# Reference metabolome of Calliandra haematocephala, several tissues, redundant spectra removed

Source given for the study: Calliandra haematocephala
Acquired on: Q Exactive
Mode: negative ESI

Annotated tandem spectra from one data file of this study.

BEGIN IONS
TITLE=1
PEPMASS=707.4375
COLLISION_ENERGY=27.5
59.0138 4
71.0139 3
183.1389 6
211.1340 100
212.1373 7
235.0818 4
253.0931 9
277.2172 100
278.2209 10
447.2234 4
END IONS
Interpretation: Unassigned.

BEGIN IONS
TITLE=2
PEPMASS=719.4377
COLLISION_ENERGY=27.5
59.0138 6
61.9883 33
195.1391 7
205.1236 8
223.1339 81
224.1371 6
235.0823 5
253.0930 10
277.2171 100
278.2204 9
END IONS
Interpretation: No annotation.

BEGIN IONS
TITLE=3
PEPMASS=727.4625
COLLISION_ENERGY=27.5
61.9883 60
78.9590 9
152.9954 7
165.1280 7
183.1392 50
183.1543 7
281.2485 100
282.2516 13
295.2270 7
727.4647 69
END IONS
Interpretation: Not annotated.

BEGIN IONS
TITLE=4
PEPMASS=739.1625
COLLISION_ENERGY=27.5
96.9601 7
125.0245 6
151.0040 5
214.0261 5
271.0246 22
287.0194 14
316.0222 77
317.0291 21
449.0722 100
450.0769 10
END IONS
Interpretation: No annotation.

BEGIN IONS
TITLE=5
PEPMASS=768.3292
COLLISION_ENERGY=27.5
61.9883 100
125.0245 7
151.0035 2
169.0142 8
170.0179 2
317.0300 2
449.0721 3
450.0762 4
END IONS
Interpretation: Unassigned.

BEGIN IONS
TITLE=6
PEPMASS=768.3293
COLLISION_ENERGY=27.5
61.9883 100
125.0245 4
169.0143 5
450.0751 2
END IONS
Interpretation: No confident match or formula.

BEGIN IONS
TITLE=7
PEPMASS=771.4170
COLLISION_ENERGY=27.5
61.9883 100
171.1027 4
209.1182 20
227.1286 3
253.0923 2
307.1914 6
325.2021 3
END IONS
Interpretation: Unknown.

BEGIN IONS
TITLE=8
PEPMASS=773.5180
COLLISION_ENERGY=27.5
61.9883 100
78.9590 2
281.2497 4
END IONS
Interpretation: Not annotated.

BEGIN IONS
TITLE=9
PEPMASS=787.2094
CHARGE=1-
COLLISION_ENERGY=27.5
61.9883 14
96.9600 14
123.0088 15
125.0244 79 C6H5O3-
140.0117 12 C6H4O4-•
168.0065 22 C7H4O5-•
169.0142 100 C7H5O5-
483.1872 17 C23H31O11-
635.1984 33 C30H35O15-
787.2090 73 C37H39O19- precursor
END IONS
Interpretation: Composition C37H39O19-; not identified further.

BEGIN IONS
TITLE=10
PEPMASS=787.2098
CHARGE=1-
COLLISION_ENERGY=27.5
61.9883 94
107.0139 15
123.0088 15
125.0245 88 C6H5O3-
168.0066 21 C7H4O5-•
169.0143 100 C7H5O5-
483.1874 35 C23H31O11-
635.1980 93 C30H35O15-
636.2012 18
787.2067 51 C37H39O19- precursor
END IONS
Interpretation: Composition C37H39O19-; not identified further.
